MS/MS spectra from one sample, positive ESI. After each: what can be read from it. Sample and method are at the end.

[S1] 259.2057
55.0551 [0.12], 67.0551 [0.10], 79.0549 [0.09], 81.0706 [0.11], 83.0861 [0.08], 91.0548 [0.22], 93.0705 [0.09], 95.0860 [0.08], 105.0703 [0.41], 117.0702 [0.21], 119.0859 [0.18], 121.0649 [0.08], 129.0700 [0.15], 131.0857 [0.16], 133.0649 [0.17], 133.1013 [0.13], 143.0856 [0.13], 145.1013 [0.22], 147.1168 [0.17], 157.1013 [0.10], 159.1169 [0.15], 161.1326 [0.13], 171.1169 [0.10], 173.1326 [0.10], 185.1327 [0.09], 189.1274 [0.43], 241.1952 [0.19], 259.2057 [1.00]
Ion formula C18H27O+; adduct and structure open. CE 27.5.
Peak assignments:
- 55.0551 C4H7+
- 67.0551 C5H7+
- 79.0549 C6H7+
- 81.0706 C6H9+
- 83.0861 C6H11+
- 91.0548 C7H7+
- 93.0705 C7H9+
- 95.0860 C7H11+
- 105.0703 C8H9+
- 117.0702 C9H9+
- 119.0859 C9H11+
- 121.0649 C8H9O+
- 129.0700 C10H9+
- 131.0857 C10H11+
- 133.0649 C9H9O+
- 133.1013 C10H13+
- 143.0856 C11H11+
- 145.1013 C11H13+
- 147.1168 C11H15+
- 157.1013 C12H13+
- 159.1169 C12H15+
- 161.1326 C12H17+
- 171.1169 C13H15+
- 173.1326 C13H17+
- 185.1327 C14H17+
- 189.1274 C13H17O+
- 241.1952 C18H25+
- 259.2057 C18H27O+ (precursor)

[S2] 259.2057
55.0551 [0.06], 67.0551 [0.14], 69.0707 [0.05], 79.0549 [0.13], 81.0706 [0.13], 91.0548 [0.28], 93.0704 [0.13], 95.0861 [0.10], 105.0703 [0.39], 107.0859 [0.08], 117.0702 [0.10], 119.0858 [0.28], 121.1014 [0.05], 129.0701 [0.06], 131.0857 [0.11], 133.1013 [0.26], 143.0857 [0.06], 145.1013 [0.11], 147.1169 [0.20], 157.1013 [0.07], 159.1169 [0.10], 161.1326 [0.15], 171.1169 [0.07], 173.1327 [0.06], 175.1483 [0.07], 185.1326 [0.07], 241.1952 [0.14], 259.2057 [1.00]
Ion formula C18H27O+; adduct and structure open. CE 27.5.
Peak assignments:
- 55.0551 C4H7+
- 67.0551 C5H7+
- 69.0707 C5H9+
- 79.0549 C6H7+
- 81.0706 C6H9+
- 91.0548 C7H7+
- 93.0704 C7H9+
- 95.0861 C7H11+
- 105.0703 C8H9+
- 107.0859 C8H11+
- 117.0702 C9H9+
- 119.0858 C9H11+
- 121.1014 C9H13+
- 129.0701 C10H9+
- 131.0857 C10H11+
- 133.1013 C10H13+
- 143.0857 C11H11+
- 145.1013 C11H13+
- 147.1169 C11H15+
- 157.1013 C12H13+
- 159.1169 C12H15+
- 161.1326 C12H17+
- 171.1169 C13H15+
- 173.1327 C13H17+
- 175.1483 C13H19+
- 185.1326 C14H17+
- 241.1952 C18H25+
- 259.2057 C18H27O+ (precursor)

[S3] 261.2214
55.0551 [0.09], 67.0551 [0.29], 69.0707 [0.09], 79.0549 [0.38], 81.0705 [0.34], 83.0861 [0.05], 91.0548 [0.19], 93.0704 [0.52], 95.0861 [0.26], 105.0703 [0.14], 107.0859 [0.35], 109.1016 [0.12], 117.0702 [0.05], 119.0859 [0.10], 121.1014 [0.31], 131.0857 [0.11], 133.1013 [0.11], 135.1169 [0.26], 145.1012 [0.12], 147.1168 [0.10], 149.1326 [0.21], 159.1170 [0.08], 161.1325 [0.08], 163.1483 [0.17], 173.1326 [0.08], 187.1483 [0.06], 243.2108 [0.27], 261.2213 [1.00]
Ion formula C18H29O+; adduct and structure open. CE 27.5.
Peak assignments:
- 55.0551 C4H7+
- 67.0551 C5H7+
- 69.0707 C5H9+
- 79.0549 C6H7+
- 81.0705 C6H9+
- 83.0861 C6H11+
- 91.0548 C7H7+
- 93.0704 C7H9+
- 95.0861 C7H11+
- 105.0703 C8H9+
- 107.0859 C8H11+
- 109.1016 C8H13+
- 117.0702 C9H9+
- 119.0859 C9H11+
- 121.1014 C9H13+
- 131.0857 C10H11+
- 133.1013 C10H13+
- 135.1169 C10H15+
- 145.1012 C11H13+
- 147.1168 C11H15+
- 149.1326 C11H17+
- 159.1170 C12H15+
- 161.1325 C12H17+
- 163.1483 C12H19+
- 173.1326 C13H17+
- 187.1483 C14H19+
- 243.2108 C18H27+
- 261.2213 C18H29O+ (precursor)

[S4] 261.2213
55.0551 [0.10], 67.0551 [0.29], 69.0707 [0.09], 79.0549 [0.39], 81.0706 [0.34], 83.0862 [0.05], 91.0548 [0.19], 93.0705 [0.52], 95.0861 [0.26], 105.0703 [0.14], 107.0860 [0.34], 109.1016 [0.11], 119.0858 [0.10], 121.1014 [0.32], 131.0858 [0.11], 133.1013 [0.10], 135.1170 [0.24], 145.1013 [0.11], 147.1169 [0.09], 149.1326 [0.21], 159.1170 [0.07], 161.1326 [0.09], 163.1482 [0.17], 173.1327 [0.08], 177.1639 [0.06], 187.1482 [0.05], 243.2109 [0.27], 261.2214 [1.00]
Ion formula C18H29O+; adduct and structure open. CE 27.5.
Peak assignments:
- 55.0551 C4H7+
- 67.0551 C5H7+
- 69.0707 C5H9+
- 79.0549 C6H7+
- 81.0706 C6H9+
- 83.0862 C6H11+
- 91.0548 C7H7+
- 93.0705 C7H9+
- 95.0861 C7H11+
- 105.0703 C8H9+
- 107.0860 C8H11+
- 109.1016 C8H13+
- 119.0858 C9H11+
- 121.1014 C9H13+
- 131.0858 C10H11+
- 133.1013 C10H13+
- 135.1170 C10H15+
- 145.1013 C11H13+
- 147.1169 C11H15+
- 149.1326 C11H17+
- 159.1170 C12H15+
- 161.1326 C12H17+
- 163.1482 C12H19+
- 173.1327 C13H17+
- 177.1639 C13H21+
- 187.1482 C14H19+
- 243.2109 C18H27+
- 261.2214 C18H29O+ (precursor)

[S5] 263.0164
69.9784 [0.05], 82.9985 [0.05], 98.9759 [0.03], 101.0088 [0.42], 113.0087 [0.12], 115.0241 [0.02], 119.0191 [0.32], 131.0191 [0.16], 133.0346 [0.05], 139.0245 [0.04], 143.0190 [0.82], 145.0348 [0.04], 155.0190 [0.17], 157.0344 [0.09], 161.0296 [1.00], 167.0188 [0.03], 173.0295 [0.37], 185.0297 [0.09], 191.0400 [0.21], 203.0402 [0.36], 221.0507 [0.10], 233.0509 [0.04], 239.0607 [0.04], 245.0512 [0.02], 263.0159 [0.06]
Unknown. CE 27.5.

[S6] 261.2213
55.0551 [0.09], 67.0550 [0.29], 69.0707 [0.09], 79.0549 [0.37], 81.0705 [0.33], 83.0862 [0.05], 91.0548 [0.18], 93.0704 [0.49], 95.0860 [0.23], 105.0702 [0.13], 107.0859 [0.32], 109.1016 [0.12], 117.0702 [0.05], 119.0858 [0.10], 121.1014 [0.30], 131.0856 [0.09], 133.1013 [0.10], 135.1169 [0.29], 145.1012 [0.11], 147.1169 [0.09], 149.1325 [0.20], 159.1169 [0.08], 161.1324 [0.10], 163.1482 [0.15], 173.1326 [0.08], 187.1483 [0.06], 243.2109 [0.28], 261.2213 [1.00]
Ion formula C18H29O+; adduct and structure open. CE 27.5.
Peak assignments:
- 55.0551 C4H7+
- 67.0550 C5H7+
- 69.0707 C5H9+
- 79.0549 C6H7+
- 81.0705 C6H9+
- 83.0862 C6H11+
- 91.0548 C7H7+
- 93.0704 C7H9+
- 95.0860 C7H11+
- 105.0702 C8H9+
- 107.0859 C8H11+
- 109.1016 C8H13+
- 117.0702 C9H9+
- 119.0858 C9H11+
- 121.1014 C9H13+
- 131.0856 C10H11+
- 133.1013 C10H13+
- 135.1169 C10H15+
- 145.1012 C11H13+
- 147.1169 C11H15+
- 149.1325 C11H17+
- 159.1169 C12H15+
- 161.1324 C12H17+
- 163.1482 C12H19+
- 173.1326 C13H17+
- 187.1483 C14H19+
- 243.2109 C18H27+
- 261.2213 C18H29O+ (precursor)

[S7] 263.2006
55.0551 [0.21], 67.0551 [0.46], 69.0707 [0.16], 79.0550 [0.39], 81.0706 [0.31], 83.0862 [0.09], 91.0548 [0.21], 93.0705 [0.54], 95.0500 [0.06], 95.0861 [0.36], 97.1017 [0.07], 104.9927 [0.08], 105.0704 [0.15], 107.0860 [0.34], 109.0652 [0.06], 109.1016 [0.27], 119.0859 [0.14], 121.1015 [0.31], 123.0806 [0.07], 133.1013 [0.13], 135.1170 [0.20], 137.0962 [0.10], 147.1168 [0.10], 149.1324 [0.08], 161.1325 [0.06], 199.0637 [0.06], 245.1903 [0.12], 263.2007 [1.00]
Ion formula C17H27O2+; adduct and structure open. CE 27.5.
Peak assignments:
- 55.0551 C4H7+
- 67.0551 C5H7+
- 69.0707 C5H9+
- 79.0550 C6H7+
- 81.0706 C6H9+
- 83.0862 C6H11+
- 91.0548 C7H7+
- 93.0705 C7H9+
- 95.0500 C6H7O+
- 95.0861 C7H11+
- 97.1017 C7H13+
- 105.0704 C8H9+
- 107.0860 C8H11+
- 109.0652 C7H9O+
- 109.1016 C8H13+
- 119.0859 C9H11+
- 121.1015 C9H13+
- 123.0806 C8H11O+
- 133.1013 C10H13+
- 135.1170 C10H15+
- 137.0962 C9H13O+
- 147.1168 C11H15+
- 149.1324 C11H17+
- 161.1325 C12H17+
- 245.1903 C17H25O+
- 263.2007 C17H27O2+ (precursor)

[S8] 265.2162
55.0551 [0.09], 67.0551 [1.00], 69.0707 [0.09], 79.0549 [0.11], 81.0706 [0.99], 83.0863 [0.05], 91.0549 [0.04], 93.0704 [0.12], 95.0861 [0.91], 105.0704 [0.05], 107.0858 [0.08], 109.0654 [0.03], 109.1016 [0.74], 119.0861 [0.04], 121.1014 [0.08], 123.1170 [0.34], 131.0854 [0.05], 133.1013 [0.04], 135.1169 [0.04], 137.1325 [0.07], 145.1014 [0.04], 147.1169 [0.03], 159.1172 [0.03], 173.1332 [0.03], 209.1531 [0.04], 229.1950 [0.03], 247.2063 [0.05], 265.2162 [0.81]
Ion formula C17H29O2+; adduct and structure open. CE 27.5.
Peak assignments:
- 55.0551 C4H7+
- 67.0551 C5H7+
- 69.0707 C5H9+
- 79.0549 C6H7+
- 81.0706 C6H9+
- 83.0863 C6H11+
- 91.0549 C7H7+
- 93.0704 C7H9+
- 95.0861 C7H11+
- 105.0704 C8H9+
- 107.0858 C8H11+
- 109.1016 C8H13+
- 121.1014 C9H13+
- 123.1170 C9H15+
- 131.0854 C10H11+
- 135.1169 C10H15+
- 137.1325 C10H17+
- 247.2063 C17H27O+
- 265.2162 C17H29O2+ (precursor)

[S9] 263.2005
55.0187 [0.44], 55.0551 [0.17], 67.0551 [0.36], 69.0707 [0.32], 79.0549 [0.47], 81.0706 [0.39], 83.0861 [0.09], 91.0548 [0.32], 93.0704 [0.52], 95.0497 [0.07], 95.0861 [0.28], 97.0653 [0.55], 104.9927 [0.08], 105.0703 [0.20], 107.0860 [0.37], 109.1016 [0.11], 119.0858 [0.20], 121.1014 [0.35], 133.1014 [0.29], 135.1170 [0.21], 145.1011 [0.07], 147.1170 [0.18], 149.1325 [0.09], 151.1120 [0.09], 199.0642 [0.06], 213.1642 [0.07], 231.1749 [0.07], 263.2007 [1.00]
Ion formula C17H27O2+; adduct and structure open. CE 27.5.
Peak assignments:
- 55.0187 C3H3O+
- 55.0551 C4H7+
- 67.0551 C5H7+
- 69.0707 C5H9+
- 79.0549 C6H7+
- 81.0706 C6H9+
- 83.0861 C6H11+
- 91.0548 C7H7+
- 93.0704 C7H9+
- 95.0497 C6H7O+
- 95.0861 C7H11+
- 97.0653 C6H9O+
- 105.0703 C8H9+
- 107.0860 C8H11+
- 109.1016 C8H13+
- 119.0858 C9H11+
- 121.1014 C9H13+
- 133.1014 C10H13+
- 135.1170 C10H15+
- 145.1011 C11H13+
- 147.1170 C11H15+
- 149.1325 C11H17+
- 151.1120 C10H15O+
- 213.1642 C16H21+
- 231.1749 C16H23O+
- 263.2007 C17H27O2+ (precursor)

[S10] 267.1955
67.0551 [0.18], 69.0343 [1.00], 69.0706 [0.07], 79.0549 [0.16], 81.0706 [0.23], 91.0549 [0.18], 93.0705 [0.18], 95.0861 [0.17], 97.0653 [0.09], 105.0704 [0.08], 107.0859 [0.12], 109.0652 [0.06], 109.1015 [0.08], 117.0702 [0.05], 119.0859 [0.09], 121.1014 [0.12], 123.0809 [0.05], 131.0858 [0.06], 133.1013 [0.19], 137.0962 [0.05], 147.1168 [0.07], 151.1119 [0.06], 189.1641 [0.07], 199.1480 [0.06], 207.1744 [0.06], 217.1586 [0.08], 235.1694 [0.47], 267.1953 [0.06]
Likely formula C16H26O3 ([M+H]+, ion C16H27O3+). CE 27.5.
Peak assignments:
- 67.0551 C5H7+
- 69.0343 C4H5O+
- 69.0706 C5H9+
- 79.0549 C6H7+
- 81.0706 C6H9+
- 91.0549 C7H7+
- 93.0705 C7H9+
- 95.0861 C7H11+
- 97.0653 C6H9O+
- 105.0704 C8H9+
- 107.0859 C8H11+
- 109.0652 C7H9O+
- 109.1015 C8H13+
- 117.0702 C9H9+
- 119.0859 C9H11+
- 121.1014 C9H13+
- 123.0809 C8H11O+
- 131.0858 C10H11+
- 133.1013 C10H13+
- 137.0962 C9H13O+
- 147.1168 C11H15+
- 151.1119 C10H15O+
- 189.1641 C14H21+
- 199.1480 C15H19+
- 207.1744 C14H23O+
- 217.1586 C15H21O+
- 235.1694 C15H23O2+
- 267.1953 C16H27O3+ (precursor)

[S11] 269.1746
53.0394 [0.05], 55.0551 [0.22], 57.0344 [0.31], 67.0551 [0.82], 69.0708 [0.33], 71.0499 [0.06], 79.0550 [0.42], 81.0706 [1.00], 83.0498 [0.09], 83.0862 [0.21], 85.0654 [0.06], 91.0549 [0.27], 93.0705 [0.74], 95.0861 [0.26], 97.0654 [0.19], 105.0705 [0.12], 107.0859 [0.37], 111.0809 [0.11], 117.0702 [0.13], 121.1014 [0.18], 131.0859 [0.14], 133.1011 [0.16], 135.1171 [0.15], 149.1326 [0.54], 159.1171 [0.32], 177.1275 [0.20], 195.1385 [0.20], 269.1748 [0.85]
Ion formula C15H25O4+; adduct and structure open. CE 27.5.
Peak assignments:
- 53.0394 C4H5+
- 55.0551 C4H7+
- 57.0344 C3H5O+
- 67.0551 C5H7+
- 69.0708 C5H9+
- 71.0499 C4H7O+
- 79.0550 C6H7+
- 81.0706 C6H9+
- 83.0498 C5H7O+
- 83.0862 C6H11+
- 85.0654 C5H9O+
- 91.0549 C7H7+
- 93.0705 C7H9+
- 95.0861 C7H11+
- 97.0654 C6H9O+
- 105.0705 C8H9+
- 107.0859 C8H11+
- 111.0809 C7H11O+
- 117.0702 C9H9+
- 121.1014 C9H13+
- 131.0859 C10H11+
- 133.1011 C10H13+
- 135.1171 C10H15+
- 149.1326 C11H17+
- 159.1171 C12H15+
- 177.1275 C12H17O+
- 195.1385 C12H19O2+
- 269.1748 C15H25O4+ (precursor)

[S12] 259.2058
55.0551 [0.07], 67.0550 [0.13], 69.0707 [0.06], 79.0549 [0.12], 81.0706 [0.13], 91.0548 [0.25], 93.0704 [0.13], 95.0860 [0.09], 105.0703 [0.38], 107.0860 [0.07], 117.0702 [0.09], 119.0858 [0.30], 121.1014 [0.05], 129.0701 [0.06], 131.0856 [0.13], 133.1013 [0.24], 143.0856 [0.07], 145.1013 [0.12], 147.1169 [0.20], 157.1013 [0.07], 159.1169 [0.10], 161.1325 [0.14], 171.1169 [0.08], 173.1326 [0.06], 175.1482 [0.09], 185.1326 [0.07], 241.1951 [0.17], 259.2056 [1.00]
Ion formula C18H27O+; adduct and structure open. CE 27.5.
Peak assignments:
- 55.0551 C4H7+
- 67.0550 C5H7+
- 69.0707 C5H9+
- 79.0549 C6H7+
- 81.0706 C6H9+
- 91.0548 C7H7+
- 93.0704 C7H9+
- 95.0860 C7H11+
- 105.0703 C8H9+
- 107.0860 C8H11+
- 117.0702 C9H9+
- 119.0858 C9H11+
- 121.1014 C9H13+
- 129.0701 C10H9+
- 131.0856 C10H11+
- 133.1013 C10H13+
- 143.0856 C11H11+
- 145.1013 C11H13+
- 147.1169 C11H15+
- 157.1013 C12H13+
- 159.1169 C12H15+
- 161.1325 C12H17+
- 171.1169 C13H15+
- 173.1326 C13H17+
- 175.1482 C13H19+
- 185.1326 C14H17+
- 241.1951 C18H25+
- 259.2056 C18H27O+ (precursor)

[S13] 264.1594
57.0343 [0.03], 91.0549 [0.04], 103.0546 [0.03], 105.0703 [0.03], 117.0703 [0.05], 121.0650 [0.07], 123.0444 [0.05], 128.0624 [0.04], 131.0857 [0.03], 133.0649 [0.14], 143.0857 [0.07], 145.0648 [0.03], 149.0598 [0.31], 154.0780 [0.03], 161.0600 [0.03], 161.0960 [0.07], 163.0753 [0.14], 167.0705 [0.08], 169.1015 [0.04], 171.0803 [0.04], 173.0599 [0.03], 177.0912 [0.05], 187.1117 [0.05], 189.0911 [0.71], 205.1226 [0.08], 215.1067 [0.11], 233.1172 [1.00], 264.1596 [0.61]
Ion formula C15H22NO3+; adduct and structure open. CE 27.5.
Peak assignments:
- 91.0549 C7H7+
- 117.0703 C9H9+
- 121.0650 C8H9O+
- 123.0444 C7H7O2+
- 133.0649 C9H9O+
- 143.0857 C11H11+
- 149.0598 C9H9O2+
- 161.0960 C11H13O+
- 163.0753 C10H11O2+
- 167.0705 C9H11O3+
- 177.0912 C11H13O2+
- 187.1117 C13H15O+
- 189.0911 C12H13O2+
- 205.1226 C13H17O2+
- 215.1067 C14H15O2+
- 233.1172 C14H17O3+
- 264.1596 C15H22NO3+ (precursor)

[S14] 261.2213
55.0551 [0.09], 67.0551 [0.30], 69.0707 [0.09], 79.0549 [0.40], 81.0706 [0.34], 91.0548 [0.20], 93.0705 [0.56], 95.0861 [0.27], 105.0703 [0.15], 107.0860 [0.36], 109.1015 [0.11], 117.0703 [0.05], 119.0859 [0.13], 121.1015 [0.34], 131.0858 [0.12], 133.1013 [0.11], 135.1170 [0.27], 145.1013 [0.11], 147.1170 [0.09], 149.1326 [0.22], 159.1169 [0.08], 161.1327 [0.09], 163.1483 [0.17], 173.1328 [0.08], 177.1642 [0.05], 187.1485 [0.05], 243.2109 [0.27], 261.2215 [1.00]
Ion formula C18H29O+; adduct and structure open. CE 27.5.
Peak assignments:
- 55.0551 C4H7+
- 67.0551 C5H7+
- 69.0707 C5H9+
- 79.0549 C6H7+
- 81.0706 C6H9+
- 91.0548 C7H7+
- 93.0705 C7H9+
- 95.0861 C7H11+
- 105.0703 C8H9+
- 107.0860 C8H11+
- 109.1015 C8H13+
- 117.0703 C9H9+
- 119.0859 C9H11+
- 121.1015 C9H13+
- 131.0858 C10H11+
- 133.1013 C10H13+
- 135.1170 C10H15+
- 145.1013 C11H13+
- 147.1170 C11H15+
- 149.1326 C11H17+
- 159.1169 C12H15+
- 161.1327 C12H17+
- 163.1483 C12H19+
- 173.1328 C13H17+
- 177.1642 C13H21+
- 187.1485 C14H19+
- 243.2109 C18H27+
- 261.2215 C18H29O+ (precursor)

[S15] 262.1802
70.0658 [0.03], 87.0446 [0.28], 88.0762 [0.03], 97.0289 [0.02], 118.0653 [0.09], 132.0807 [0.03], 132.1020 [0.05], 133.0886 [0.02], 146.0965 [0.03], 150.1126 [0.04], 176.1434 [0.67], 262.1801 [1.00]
Ion formula C16H24NO2+; adduct and structure open. CE 27.5.
Peak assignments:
- 70.0658 C4H8N+
- 87.0446 C4H7O2+
- 88.0762 C4H10NO+
- 118.0653 C8H8N+
- 132.0807 C9H10N+
- 132.1020 C6H14NO2+
- 146.0965 C10H12N+
- 176.1434 C12H18N+
- 262.1801 C16H24NO2+ (precursor)

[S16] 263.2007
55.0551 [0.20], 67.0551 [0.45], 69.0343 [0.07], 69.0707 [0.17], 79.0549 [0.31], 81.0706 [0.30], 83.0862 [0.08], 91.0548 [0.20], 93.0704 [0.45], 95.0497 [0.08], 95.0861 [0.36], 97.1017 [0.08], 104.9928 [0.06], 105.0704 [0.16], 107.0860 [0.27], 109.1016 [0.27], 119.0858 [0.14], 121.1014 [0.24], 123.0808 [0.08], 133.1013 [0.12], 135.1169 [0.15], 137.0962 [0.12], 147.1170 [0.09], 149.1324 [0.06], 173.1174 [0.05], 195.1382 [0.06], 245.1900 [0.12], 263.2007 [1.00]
Ion formula C17H27O2+; adduct and structure open. CE 27.5.
Peak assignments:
- 55.0551 C4H7+
- 67.0551 C5H7+
- 69.0343 C4H5O+
- 69.0707 C5H9+
- 79.0549 C6H7+
- 81.0706 C6H9+
- 83.0862 C6H11+
- 91.0548 C7H7+
- 93.0704 C7H9+
- 95.0497 C6H7O+
- 95.0861 C7H11+
- 97.1017 C7H13+
- 105.0704 C8H9+
- 107.0860 C8H11+
- 109.1016 C8H13+
- 119.0858 C9H11+
- 121.1014 C9H13+
- 123.0808 C8H11O+
- 133.1013 C10H13+
- 135.1169 C10H15+
- 137.0962 C9H13O+
- 147.1170 C11H15+
- 149.1324 C11H17+
- 195.1382 C12H19O2+
- 245.1900 C17H25O+
- 263.2007 C17H27O2+ (precursor)

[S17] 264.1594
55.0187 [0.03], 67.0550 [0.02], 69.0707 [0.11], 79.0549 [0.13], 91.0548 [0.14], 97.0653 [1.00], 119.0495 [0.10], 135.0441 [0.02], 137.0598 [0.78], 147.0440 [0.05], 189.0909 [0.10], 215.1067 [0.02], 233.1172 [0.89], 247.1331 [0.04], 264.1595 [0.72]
Ion formula C15H22NO3+; adduct and structure open. CE 27.5.
Peak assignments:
- 69.0707 C5H9+
- 79.0549 C6H7+
- 91.0548 C7H7+
- 97.0653 C6H9O+
- 119.0495 C8H7O+
- 137.0598 C8H9O2+
- 147.0440 C9H7O2+
- 189.0909 C12H13O2+
- 233.1172 C14H17O3+
- 264.1595 C15H22NO3+ (precursor)

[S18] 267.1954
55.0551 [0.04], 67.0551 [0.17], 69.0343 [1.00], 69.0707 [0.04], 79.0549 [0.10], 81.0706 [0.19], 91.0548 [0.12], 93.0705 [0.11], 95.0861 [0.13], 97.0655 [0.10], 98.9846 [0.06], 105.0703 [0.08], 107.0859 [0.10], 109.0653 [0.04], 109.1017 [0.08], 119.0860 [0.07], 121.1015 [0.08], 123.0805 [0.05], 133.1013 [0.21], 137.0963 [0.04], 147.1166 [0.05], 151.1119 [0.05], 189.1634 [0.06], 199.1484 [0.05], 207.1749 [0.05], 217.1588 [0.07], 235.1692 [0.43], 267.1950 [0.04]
Likely formula C16H26O3 ([M+H]+, ion C16H27O3+). CE 27.5.
Peak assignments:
- 55.0551 C4H7+
- 67.0551 C5H7+
- 69.0343 C4H5O+
- 69.0707 C5H9+
- 79.0549 C6H7+
- 81.0706 C6H9+
- 91.0548 C7H7+
- 93.0705 C7H9+
- 95.0861 C7H11+
- 97.0655 C6H9O+
- 105.0703 C8H9+
- 107.0859 C8H11+
- 109.0653 C7H9O+
- 109.1017 C8H13+
- 119.0860 C9H11+
- 121.1015 C9H13+
- 123.0805 C8H11O+
- 133.1013 C10H13+
- 137.0963 C9H13O+
- 147.1166 C11H15+
- 151.1119 C10H15O+
- 189.1634 C14H21+
- 199.1484 C15H19+
- 207.1749 C14H23O+
- 217.1588 C15H21O+
- 235.1692 C15H23O2+
- 267.1950 C16H27O3+ (precursor)

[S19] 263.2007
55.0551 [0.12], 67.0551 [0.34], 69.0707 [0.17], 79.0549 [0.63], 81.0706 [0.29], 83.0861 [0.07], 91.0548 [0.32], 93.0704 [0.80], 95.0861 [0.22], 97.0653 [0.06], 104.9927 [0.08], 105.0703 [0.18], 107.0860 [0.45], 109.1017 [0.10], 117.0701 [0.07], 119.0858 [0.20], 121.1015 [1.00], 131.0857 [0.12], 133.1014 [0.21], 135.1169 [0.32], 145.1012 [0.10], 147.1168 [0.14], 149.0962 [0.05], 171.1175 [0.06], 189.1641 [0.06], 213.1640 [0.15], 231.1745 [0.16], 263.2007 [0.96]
Ion formula C17H27O2+; adduct and structure open. CE 27.5.
Peak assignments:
- 55.0551 C4H7+
- 67.0551 C5H7+
- 69.0707 C5H9+
- 79.0549 C6H7+
- 81.0706 C6H9+
- 83.0861 C6H11+
- 91.0548 C7H7+
- 93.0704 C7H9+
- 95.0861 C7H11+
- 97.0653 C6H9O+
- 105.0703 C8H9+
- 107.0860 C8H11+
- 109.1017 C8H13+
- 117.0701 C9H9+
- 119.0858 C9H11+
- 121.1015 C9H13+
- 131.0857 C10H11+
- 133.1014 C10H13+
- 135.1169 C10H15+
- 145.1012 C11H13+
- 147.1168 C11H15+
- 149.0962 C10H13O+
- 189.1641 C14H21+
- 213.1640 C16H21+
- 231.1745 C16H23O+
- 263.2007 C17H27O2+ (precursor)

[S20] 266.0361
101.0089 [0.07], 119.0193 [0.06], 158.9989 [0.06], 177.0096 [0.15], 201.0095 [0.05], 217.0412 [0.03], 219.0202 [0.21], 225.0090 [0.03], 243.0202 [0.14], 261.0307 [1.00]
Not annotated. CE 27.5.

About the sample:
Organism listed for the study: Boehmeria nivea
Instrument: Q Exactive
Study: Reference metabolome of Boehmeria nivea, several tissues, redundant spectra removed
